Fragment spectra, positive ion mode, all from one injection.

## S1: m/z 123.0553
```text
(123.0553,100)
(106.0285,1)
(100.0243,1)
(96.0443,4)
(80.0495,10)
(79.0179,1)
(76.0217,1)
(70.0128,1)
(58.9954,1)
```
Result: The ion is C6H7N2O+. Confidence 1.00. RT 18 s.
Peak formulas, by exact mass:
- 79.0179 C5H3O+
- 80.0495 C5H6N+
- 96.0443 C5H6NO+
- 106.0285 C6H4NO+
- 123.0553 precursor

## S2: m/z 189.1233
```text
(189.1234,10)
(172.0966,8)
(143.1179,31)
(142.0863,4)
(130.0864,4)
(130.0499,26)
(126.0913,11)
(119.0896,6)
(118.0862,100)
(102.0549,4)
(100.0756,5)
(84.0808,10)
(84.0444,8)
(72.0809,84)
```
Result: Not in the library, but it fragments like Gly-Val (CC(C)C(NC(=O)CN)C(=O)O) offset by +14.0157 = +CH2. So [M+H]+ of C8H16N2O3. Likely change: one more CH2 (methylated form or homolog). The scaffold is a hypothesis. RT 20 s.
Peak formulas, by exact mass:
- 72.0809 C4H10N+
- 84.0444 C4H6NO+
- 84.0808 C5H10N+
- 118.0862 C5H12NO2+
- 130.0864 C6H12NO2+
- 142.0863 C7H12NO2+
- 143.1179 C7H15N2O+
- 189.1234 precursor

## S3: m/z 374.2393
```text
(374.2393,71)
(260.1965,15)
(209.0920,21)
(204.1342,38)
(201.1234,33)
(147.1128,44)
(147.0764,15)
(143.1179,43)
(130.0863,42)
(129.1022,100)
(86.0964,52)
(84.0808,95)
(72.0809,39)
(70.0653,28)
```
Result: Likely formula C16H31N5O5 ([M+H]+, ion C16H32N5O5+). Confidence 0.86. RT 21 s.
Peak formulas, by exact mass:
- 70.0653 C4H8N+
- 72.0809 C4H10N+
- 84.0808 C5H10N+
- 86.0964 C5H12N+
- 129.1022 C6H13N2O+
- 130.0863 C6H12NO2+
- 143.1179 C7H15N2O+
- 147.0764 C5H11N2O3+
- 147.1128 C6H15N2O2+
- 201.1234 C9H17N2O3+
- 204.1342 C8H18N3O3+
- 260.1965 C12H26N3O3+
- 374.2393 precursor

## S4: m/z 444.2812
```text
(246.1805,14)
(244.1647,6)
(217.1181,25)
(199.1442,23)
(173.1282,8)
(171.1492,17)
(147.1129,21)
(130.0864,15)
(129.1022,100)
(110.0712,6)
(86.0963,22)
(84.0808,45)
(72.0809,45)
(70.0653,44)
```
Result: Likely formula C20H37N5O6 ([M+H]+, ion C20H38N5O6+). Confidence 0.94. RT 25 s.
Peak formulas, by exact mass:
- 70.0653 C4H8N+
- 72.0809 C4H10N+
- 84.0808 C5H10N+
- 86.0963 C5H12N+
- 110.0712 C5H8N3+
- 129.1022 C6H13N2O+
- 130.0864 C6H12NO2+
- 147.1129 C6H15N2O2+
- 171.1492 C9H19N2O+
- 173.1282 C8H17N2O2+
- 199.1442 C10H19N2O2+
- 217.1181 C9H17N2O4+
- 244.1647 C11H22N3O3+
- 246.1805 C11H24N3O3+

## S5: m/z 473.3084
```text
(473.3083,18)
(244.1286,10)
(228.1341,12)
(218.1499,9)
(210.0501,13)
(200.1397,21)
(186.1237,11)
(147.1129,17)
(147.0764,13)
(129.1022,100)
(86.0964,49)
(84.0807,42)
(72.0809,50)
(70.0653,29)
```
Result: Likely formula C21H40N6O6 ([M+H]+, ion C21H41N6O6+). Likely class: Polypeptides. Confidence 0.91. RT 30 s.
Ranked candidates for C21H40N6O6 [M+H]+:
- CC(C)CC(NC(=O)C(N)CC(N)=O)C(=O)NC(C(=O)NC(CCCCN)C(=O)O)C(C)C (in silico): 0.17
- CCC(C)C(NC(=O)C(N)CC(N)=O)C(=O)NC(C(=O)NC(CCCCN)C(=O)O)C(C)C (in silico): 0.05
- none of these: 0.78
Peak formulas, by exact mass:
- 70.0653 C4H8N+
- 72.0809 C4H10N+
- 84.0807 C5H10N+
- 86.0964 C5H12N+
- 129.1022 C6H13N2O+
- 147.0764 C5H11N2O3+
- 147.1129 C6H15N2O2+
- 186.1237 C8H16N3O2+
- 200.1397 C9H18N3O2+
- 210.0501 C8H8N3O4+
- 218.1499 C9H20N3O3+
- 228.1341 C10H18N3O3+
- 244.1286 C10H18N3O4+
- 473.3083 precursor

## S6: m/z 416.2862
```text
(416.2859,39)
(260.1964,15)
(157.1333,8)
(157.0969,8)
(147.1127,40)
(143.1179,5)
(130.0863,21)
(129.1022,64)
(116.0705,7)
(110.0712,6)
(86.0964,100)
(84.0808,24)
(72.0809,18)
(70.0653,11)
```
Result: Level 3: related to the [M+H]+ ion of leucylvalyllysine, CC(C)CC(N)C(=O)NC(C(=O)NC(CCCCN)C(=O)O)C(C)C, with +C2H3NO (+57.0215 Da). That gives C19H37N5O5 ([M+H]+). The formula is firmer than the structure. RT 30 s.
Peak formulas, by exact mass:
- 70.0653 C4H8N+
- 72.0809 C4H10N+
- 84.0808 C5H10N+
- 86.0964 C5H12N+
- 110.0712 C5H8N3+
- 116.0705 C5H10NO2+
- 129.1022 C6H13N2O+
- 130.0863 C6H12NO2+
- 143.1179 C7H15N2O+
- 147.1127 C6H15N2O2+
- 260.1964 C12H26N3O3+
- 416.2859 precursor

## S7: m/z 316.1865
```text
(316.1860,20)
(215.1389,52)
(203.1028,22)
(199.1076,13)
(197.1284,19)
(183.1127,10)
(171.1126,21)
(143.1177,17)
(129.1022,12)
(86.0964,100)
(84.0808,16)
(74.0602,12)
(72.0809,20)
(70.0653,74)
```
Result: Likely formula C14H25N3O5 ([M+H]+, ion C14H26N3O5+). Confidence 0.93. RT 33 s.
Peak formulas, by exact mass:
- 70.0653 C4H8N+
- 72.0809 C4H10N+
- 74.0602 C3H8NO+
- 84.0808 C5H10N+
- 86.0964 C5H12N+
- 129.1022 C6H13N2O+
- 143.1177 C7H15N2O+
- 171.1126 C8H15N2O2+
- 183.1127 C9H15N2O2+
- 197.1284 C10H17N2O2+
- 199.1076 C9H15N2O3+
- 203.1028 C8H15N2O4+
- 215.1389 C10H19N2O3+
- 316.1860 precursor

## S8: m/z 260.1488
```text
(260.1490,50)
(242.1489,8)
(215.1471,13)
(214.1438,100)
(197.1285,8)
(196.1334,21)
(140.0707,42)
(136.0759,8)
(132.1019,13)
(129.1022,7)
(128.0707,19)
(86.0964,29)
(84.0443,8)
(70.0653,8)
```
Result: Likely formula C12H21NO5 ([M+H]+, ion C12H22NO5+). Likely class: Carboxylic acids and derivatives. Confidence 0.94. RT 39 s.
Peak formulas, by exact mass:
- 70.0653 C4H8N+
- 84.0443 C4H6NO+
- 86.0964 C5H12N+
- 128.0707 C6H10NO2+
- 132.1019 C6H14NO2+
- 136.0759 C8H10NO+
- 140.0707 C7H10NO2+
- 196.1334 C11H18NO2+
- 214.1438 C11H20NO3+
- 260.1490 precursor

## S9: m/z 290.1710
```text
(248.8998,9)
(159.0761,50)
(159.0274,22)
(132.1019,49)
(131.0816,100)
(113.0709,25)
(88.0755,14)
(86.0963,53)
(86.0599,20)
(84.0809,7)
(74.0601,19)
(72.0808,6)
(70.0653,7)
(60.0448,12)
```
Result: Likely formula C12H23N3O5 ([M+H]+, ion C12H24N3O5+). Likely class: Carboxylic acids and derivatives. Confidence 0.97. RT 43 s.
Ranked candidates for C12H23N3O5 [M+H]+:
- Gly-Thr-Leu, CC(C)CC(NC(=O)C(NC(=O)CN)C(C)O)C(=O)O: 0.15
- Gly-Thr-Ile, CCC(C)C(NC(=O)C(NC(=O)CN)C(C)O)C(=O)O: 0.03
- none of these: 0.82
Peak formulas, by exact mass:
- 60.0448 C2H6NO+
- 70.0653 C4H8N+
- 72.0808 C4H10N+
- 74.0601 C3H8NO+
- 84.0809 C5H10N+
- 86.0599 C4H8NO+
- 86.0963 C5H12N+
- 88.0755 C4H10NO+
- 113.0709 C5H9N2O+
- 131.0816 C5H11N2O2+
- 132.1019 C6H14NO2+
- 159.0274 C4H5N3O4+•
- 159.0761 C6H11N2O3+

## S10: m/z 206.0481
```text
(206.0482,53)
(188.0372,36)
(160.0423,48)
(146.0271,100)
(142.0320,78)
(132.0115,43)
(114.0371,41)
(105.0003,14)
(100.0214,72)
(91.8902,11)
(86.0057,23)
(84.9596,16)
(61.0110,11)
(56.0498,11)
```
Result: Likely formula C7H11NO4S ([M+H]+, ion C7H12NO4S+). Likely class: Carboxylic acids and derivatives. Confidence 0.82. RT 49 s.
Ranked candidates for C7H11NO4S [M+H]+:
- CC(C(=O)O)C1NC(C(=O)O)CS1 (in silico): 0.09
- CC(=O)C(O)C1NC(C(=O)O)CS1 (in silico): 0.06
- none of these: 0.85
Peak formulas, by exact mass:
- 56.0498 C3H6N+
- 61.0110 C2H5S+
- 86.0057 C3H4NS+
- 100.0214 C4H6NS+
- 105.0003 C3H5O2S+
- 114.0371 C5H8NS+
- 132.0115 C4H6NO2S+
- 142.0320 C6H8NOS+
- 146.0271 C5H8NO2S+
- 160.0423 C6H10NO2S+
- 188.0372 C7H10NO3S+
- 206.0482 precursor

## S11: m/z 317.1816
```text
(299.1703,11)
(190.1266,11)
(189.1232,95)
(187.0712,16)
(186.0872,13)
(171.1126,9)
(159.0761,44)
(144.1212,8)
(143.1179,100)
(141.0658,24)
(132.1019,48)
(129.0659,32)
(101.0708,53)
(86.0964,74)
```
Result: Likely formula C13H24N4O5 ([M+H]+, ion C13H25N4O5+). Confidence 0.98. RT 57 s.
Peak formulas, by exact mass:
- 86.0964 C5H12N+
- 101.0708 C4H9N2O+
- 129.0659 C5H9N2O2+
- 132.1019 C6H14NO2+
- 141.0658 C6H9N2O2+
- 143.1179 C7H15N2O+
- 159.0761 C6H11N2O3+
- 171.1126 C8H15N2O2+
- 186.0872 C7H12N3O3+
- 187.0712 C7H11N2O4+
- 189.1232 C8H17N2O3+
- 299.1703 C13H23N4O4+

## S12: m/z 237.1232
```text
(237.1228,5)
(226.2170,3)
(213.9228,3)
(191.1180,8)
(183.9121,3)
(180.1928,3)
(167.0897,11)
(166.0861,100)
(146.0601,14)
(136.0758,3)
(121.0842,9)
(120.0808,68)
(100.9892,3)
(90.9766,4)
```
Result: Likely formula C12H16N2O3 ([M+H]+, ion C12H17N2O3+). Likely class: Carboxylic acids and derivatives. Confidence 0.96. RT 61 s.
Ranked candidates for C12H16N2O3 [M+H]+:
- Ala-phe, CC(N)C(=O)NC(Cc1ccccc1)C(=O)O: 0.30
- none of these: 0.70
Peak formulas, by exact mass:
- 120.0808 C8H10N+
- 146.0601 C9H8NO+
- 166.0861 C9H12NO2+
- 191.1180 C11H15N2O+
- 237.1228 precursor

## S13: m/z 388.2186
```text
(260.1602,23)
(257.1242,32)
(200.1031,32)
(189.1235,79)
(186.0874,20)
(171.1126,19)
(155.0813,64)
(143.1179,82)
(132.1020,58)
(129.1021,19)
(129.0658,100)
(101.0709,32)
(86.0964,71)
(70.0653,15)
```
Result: Likely formula C16H29N5O6 ([M+H]+, ion C16H30N5O6+). Likely class: Polypeptides. Confidence 0.84. RT 68 s.
Peak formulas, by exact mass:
- 70.0653 C4H8N+
- 86.0964 C5H12N+
- 101.0709 C4H9N2O+
- 129.0658 C5H9N2O2+
- 129.1021 C6H13N2O+
- 132.1020 C6H14NO2+
- 143.1179 C7H15N2O+
- 155.0813 C7H11N2O2+
- 171.1126 C8H15N2O2+
- 186.0874 C7H12N3O3+
- 189.1235 C8H17N2O3+
- 200.1031 C8H14N3O3+
- 257.1242 C10H17N4O4+
- 260.1602 C11H22N3O4+

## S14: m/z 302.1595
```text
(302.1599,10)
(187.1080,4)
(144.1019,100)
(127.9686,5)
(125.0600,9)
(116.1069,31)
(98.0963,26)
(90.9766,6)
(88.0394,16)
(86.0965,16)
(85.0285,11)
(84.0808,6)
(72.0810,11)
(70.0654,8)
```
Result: Best ion formula, uncertain: C14H24NO6+. Confidence 0.73. RT 71 s.
Peak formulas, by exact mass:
- 70.0654 C4H8N+
- 72.0810 C4H10N+
- 84.0808 C5H10N+
- 85.0285 C4H5O2+
- 86.0965 C5H12N+
- 88.0394 C3H6NO2+
- 98.0963 C6H12N+
- 116.1069 C6H14NO+
- 125.0600 C7H9O2+
- 144.1019 C7H14NO2+
- 302.1599 precursor

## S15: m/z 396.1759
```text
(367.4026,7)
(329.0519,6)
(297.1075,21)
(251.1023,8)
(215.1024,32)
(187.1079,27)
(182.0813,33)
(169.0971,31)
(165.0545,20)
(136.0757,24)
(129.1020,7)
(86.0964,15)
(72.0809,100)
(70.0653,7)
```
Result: Likely formula C18H25N3O7 ([M+H]+, ion C18H26N3O7+). Confidence 0.90. RT 83 s.
Ranked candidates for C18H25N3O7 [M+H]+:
- Val-Asp-Tyr, CC(C)C(N)C(=O)NC(CC(=O)O)C(=O)NC(Cc1ccc(O)cc1)C(=O)O: 0.49
- none of these: 0.51
Peak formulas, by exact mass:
- 70.0653 C4H8N+
- 72.0809 C4H10N+
- 86.0964 C5H12N+
- 129.1020 C6H13N2O+
- 136.0757 C8H10NO+
- 165.0545 C9H9O3+
- 169.0971 C8H13N2O2+
- 182.0813 C9H12NO3+
- 187.1079 C8H15N2O3+
- 215.1024 C9H15N2O4+
- 251.1023 C12H15N2O4+
- 297.1075 C13H17N2O6+

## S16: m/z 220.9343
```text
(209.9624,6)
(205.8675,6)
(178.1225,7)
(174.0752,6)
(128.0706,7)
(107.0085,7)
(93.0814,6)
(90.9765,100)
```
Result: Unknown. RT 86 s.

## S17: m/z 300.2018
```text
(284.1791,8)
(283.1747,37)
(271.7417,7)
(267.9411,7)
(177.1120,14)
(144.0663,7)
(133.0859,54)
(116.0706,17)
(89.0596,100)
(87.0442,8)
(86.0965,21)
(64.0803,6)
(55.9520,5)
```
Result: The ion is C12H30NO7+. Confidence 1.00. RT 112 s.
Peak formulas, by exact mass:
- 87.0442 C4H7O2+
- 89.0596 C4H9O2+
- 133.0859 C6H13O3+
- 283.1747 C12H27O7+

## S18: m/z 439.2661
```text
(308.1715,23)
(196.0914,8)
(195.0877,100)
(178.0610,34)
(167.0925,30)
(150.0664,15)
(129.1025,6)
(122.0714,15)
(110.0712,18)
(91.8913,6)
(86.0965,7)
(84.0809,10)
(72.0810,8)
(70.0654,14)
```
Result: Likely formula C20H34N6O5 ([M+H]+, ion C20H35N6O5+). Likely class: Polypeptides. Confidence 0.92. RT 120 s.
Peak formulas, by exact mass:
- 70.0654 C4H8N+
- 72.0810 C4H10N+
- 84.0809 C5H10N+
- 86.0965 C5H12N+
- 110.0712 C5H8N3+
- 122.0714 C6H8N3+
- 129.1025 C6H13N2O+
- 150.0664 C7H8N3O+
- 167.0925 C7H11N4O+
- 178.0610 C8H8N3O2+
- 195.0877 C8H11N4O2+
- 308.1715 C14H22N5O3+

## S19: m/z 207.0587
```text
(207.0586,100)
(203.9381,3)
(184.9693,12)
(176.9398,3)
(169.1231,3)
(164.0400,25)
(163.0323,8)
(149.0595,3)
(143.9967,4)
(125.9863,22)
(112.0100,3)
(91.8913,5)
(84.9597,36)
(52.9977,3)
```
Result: No confident match or formula. RT 120 s.

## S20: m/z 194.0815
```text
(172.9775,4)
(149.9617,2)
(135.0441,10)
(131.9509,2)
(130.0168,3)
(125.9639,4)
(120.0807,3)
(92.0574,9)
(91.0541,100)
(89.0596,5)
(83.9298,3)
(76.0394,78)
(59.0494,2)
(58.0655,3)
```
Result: Best structure, with high confidence: Phenylacetylglycine, O=C(O)CNC(=O)Cc1ccccc1 (C10H11NO3, [M+H]+). Likely class: Carboxylic acids and derivatives. Confidence 0.91. RT 133 s.
Ranked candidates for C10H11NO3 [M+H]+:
- Phenylacetylglycine, O=C(O)CNC(=O)Cc1ccccc1: 0.91
- none of these: 0.09
Peak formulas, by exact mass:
- 76.0394 C2H6NO2+
- 89.0596 C4H9O2+
- 91.0541 C7H7+ benzyl/tropylium
- 135.0441 C8H7O2+

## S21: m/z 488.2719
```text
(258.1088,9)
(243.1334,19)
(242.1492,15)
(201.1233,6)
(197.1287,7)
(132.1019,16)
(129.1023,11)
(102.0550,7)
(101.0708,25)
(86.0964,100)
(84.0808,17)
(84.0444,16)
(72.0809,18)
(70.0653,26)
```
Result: Likely formula C21H37N5O8 ([M+H]+, ion C21H38N5O8+). Confidence 0.93. RT 138 s.
Peak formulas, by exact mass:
- 70.0653 C4H8N+
- 72.0809 C4H10N+
- 84.0444 C4H6NO+
- 84.0808 C5H10N+
- 86.0964 C5H12N+
- 101.0708 C4H9N2O+
- 102.0550 C4H8NO2+
- 129.1023 C6H13N2O+
- 132.1019 C6H14NO2+
- 197.1287 C10H17N2O2+
- 201.1233 C9H17N2O3+
- 242.1492 C11H20N3O3+
- 243.1334 C11H19N2O4+
- 258.1088 C10H16N3O5+

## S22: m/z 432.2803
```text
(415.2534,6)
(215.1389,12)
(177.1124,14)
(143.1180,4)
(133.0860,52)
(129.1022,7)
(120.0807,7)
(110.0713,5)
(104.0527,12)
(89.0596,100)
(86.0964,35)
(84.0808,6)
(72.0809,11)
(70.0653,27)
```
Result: The ion is C18H42NO10+. Likely class: Organooxygen compounds. Confidence 1.00. RT 148 s.
Peak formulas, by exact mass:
- 89.0596 C4H9O2+
- 133.0860 C6H13O3+
- 177.1124 C8H17O4+
- 415.2534 C18H39O10+

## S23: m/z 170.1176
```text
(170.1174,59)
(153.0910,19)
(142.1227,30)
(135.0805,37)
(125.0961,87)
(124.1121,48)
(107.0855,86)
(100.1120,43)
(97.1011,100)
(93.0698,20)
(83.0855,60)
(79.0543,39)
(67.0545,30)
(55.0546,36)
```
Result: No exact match. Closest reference: Azelaic acid, O=C(O)CCCCCCCC(=O)O ([M+H-H2O]+ 171.1016), shifted by -0.9840 (+HN -O). Ion formula C9H16NO2+. The formula is firmer than the structure. RT 151 s.
Peak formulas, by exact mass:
- 55.0546 C4H7+
- 67.0545 C5H7+
- 79.0543 C6H7+
- 83.0855 C6H11+
- 93.0698 C7H9+
- 97.1011 C7H13+
- 100.1120 C6H14N+
- 107.0855 C8H11+
- 124.1121 C8H14N+
- 125.0961 C8H13O+
- 135.0805 C9H11O+
- 153.0910 C9H13O2+
- 170.1174 precursor

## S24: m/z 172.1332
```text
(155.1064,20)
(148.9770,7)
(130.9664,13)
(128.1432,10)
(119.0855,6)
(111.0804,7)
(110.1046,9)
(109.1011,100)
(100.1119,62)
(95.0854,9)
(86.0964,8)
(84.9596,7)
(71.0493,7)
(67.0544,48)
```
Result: The ion is C9H18NO2+. Confidence 1.00. RT 154 s.
Peak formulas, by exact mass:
- 67.0544 C5H7+
- 71.0493 C4H7O+
- 95.0854 C7H11+
- 109.1011 C8H13+
- 111.0804 C7H11O+
- 119.0855 C9H11+
- 155.1064 C9H15O2+

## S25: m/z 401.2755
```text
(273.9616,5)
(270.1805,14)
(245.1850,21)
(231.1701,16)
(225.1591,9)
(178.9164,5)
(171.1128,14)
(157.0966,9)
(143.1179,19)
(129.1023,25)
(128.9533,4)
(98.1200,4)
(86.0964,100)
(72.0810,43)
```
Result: Likely formula C19H36N4O5 ([M+H]+, ion C19H37N4O5+). Likely class: Polypeptides. Confidence 0.96. RT 170 s.
Peak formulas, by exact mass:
- 72.0810 C4H10N+
- 86.0964 C5H12N+
- 129.1023 C6H13N2O+
- 143.1179 C7H15N2O+
- 157.0966 C7H13N2O2+
- 171.1128 C8H15N2O2+
- 225.1591 C12H21N2O2+
- 231.1701 C11H23N2O3+
- 245.1850 C12H25N2O3+
- 270.1805 C13H24N3O3+

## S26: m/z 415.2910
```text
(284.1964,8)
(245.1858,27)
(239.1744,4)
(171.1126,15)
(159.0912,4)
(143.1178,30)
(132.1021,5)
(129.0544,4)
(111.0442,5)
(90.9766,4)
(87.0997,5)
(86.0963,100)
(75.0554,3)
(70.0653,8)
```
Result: Likely formula C20H38N4O5 ([M+H]+, ion C20H39N4O5+). Likely class: Polypeptides. Confidence 0.96. RT 181 s.
Peak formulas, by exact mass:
- 70.0653 C4H8N+
- 86.0963 C5H12N+
- 111.0442 C6H7O2+
- 132.1021 C6H14NO2+
- 143.1178 C7H15N2O+
- 171.1126 C8H15N2O2+
- 245.1858 C12H25N2O3+
- 284.1964 C14H26N3O3+

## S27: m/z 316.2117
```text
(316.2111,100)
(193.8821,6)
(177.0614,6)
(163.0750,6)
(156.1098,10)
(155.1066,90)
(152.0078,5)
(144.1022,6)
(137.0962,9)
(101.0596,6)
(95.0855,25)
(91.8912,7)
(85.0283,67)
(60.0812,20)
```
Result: CAR 9:1;O, C16H29NO5, [M+H]+; acylcarnitine by its class-specific fragments. RT 181 s.
Peak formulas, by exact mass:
- 60.0812 C3H10N+
- 85.0283 C4H5O2+
- 95.0855 C7H11+
- 101.0596 C5H9O2+
- 137.0962 C9H13O+
- 144.1022 C7H14NO2+
- 155.1066 C9H15O2+
- 163.0750 C10H11O2+
- 316.2111 precursor

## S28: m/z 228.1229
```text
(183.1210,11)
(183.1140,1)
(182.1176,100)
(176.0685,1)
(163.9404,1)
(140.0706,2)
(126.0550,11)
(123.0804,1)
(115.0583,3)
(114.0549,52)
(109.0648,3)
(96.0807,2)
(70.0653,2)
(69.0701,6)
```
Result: Likely formula C11H17NO4 ([M+H]+, ion C11H18NO4+). Likely class: Carboxylic acids and derivatives. Confidence 0.99. RT 183 s.
Ranked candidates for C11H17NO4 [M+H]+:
- 2-(2,6-dioxopiperidin-1-yl)-4-methylpentanoic acid, CC(C)CC(C(=O)O)N1C(=O)CCCC1=O: 0.15
- 2-(2,6-dioxopiperidin-1-yl)-3-methylpentanoic acid, CCC(C)C(C(=O)O)N1C(=O)CCCC1=O: 0.14
- 2-(2,6-dioxopiperidin-1-yl)hexanoic acid, CCCCC(C(=O)O)N1C(=O)CCCC1=O: 0.08
- none of these: 0.63
Peak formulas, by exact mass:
- 69.0701 C5H9+
- 114.0549 C5H8NO2+
- 126.0550 C6H8NO2+
- 182.1176 C10H16NO2+

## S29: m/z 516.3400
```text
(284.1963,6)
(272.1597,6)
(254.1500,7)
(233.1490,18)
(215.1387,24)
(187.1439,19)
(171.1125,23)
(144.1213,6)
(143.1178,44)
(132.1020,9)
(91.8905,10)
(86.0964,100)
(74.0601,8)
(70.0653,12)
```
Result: Likely formula C24H45N5O7 ([M+H]+, ion C24H46N5O7+). Confidence 0.96. RT 188 s.
Peak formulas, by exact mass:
- 70.0653 C4H8N+
- 74.0601 C3H8NO+
- 86.0964 C5H12N+
- 132.1020 C6H14NO2+
- 143.1178 C7H15N2O+
- 171.1125 C8H15N2O2+
- 187.1439 C9H19N2O2+
- 215.1387 C10H19N2O3+
- 233.1490 C10H21N2O4+
- 254.1500 C12H20N3O3+
- 272.1597 C12H22N3O4+
- 284.1963 C14H26N3O3+

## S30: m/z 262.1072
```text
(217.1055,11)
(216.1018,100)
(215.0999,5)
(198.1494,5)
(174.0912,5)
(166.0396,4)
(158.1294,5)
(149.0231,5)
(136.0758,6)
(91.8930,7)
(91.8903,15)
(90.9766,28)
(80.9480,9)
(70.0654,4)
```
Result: The ion is C14H16NO4+. Confidence 0.99. RT 195 s.
Peak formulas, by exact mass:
- 70.0654 C4H8N+
- 136.0758 C8H10NO+
- 149.0231 C8H5O3+
- 174.0912 C11H12NO+
- 216.1018 C13H14NO2+

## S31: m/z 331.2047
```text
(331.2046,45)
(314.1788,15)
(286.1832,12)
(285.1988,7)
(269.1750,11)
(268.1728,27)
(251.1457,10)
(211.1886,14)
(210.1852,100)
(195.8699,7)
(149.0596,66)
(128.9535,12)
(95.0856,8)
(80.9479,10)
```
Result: The ion is C16H31N2O3S+. Confidence 0.93. RT 201 s.
Peak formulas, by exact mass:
- 95.0856 C7H11+
- 149.0596 C9H9O2+
- 210.1852 C13H24NO+
- 251.1457 C15H23OS+
- 268.1728 C15H26NOS+
- 285.1988 C15H29N2OS+
- 286.1832 C15H28NO2S+
- 314.1788 C16H28NO3S+
- 331.2046 precursor

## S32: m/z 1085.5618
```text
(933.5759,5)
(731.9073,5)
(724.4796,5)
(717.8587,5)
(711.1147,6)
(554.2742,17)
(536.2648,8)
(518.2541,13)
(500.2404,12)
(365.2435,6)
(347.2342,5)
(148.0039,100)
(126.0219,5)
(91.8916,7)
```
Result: The ion is C52H90N2NaO16S2+. Likely class: Steroids and steroid derivatives. Confidence 0.98. RT 206 s.
Peak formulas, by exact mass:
- 126.0219 C2H8NO3S+
- 148.0039 C2H7NNaO3S+
- 347.2342 C23H32NaO+
- 365.2435 C20H33N2O4+

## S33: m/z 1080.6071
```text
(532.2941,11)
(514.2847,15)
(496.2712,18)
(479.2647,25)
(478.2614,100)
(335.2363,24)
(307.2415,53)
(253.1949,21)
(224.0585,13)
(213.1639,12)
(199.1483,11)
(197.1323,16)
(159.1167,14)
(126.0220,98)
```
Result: Likely formula C26H45NO8S ([2M+NH4]+, ion C52H94N3O16S2+). This ion alone may not settle the call. Confidence 0.92. RT 206 s.
Peak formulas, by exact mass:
- 126.0220 C2H8NO3S+
- 159.1167 C12H15+
- 197.1323 C15H17+
- 199.1483 C15H19+
- 213.1639 C16H21+
- 224.0585 C7H14NO5S+
- 253.1949 C19H25+

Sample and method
Sample origin: Mus sp.
Acquired on: Q Exactive
Preparation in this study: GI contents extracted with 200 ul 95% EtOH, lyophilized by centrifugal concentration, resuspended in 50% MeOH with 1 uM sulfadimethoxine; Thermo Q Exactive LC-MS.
Material: small intestine lumen contents
Data set: Mice GI lumen contents
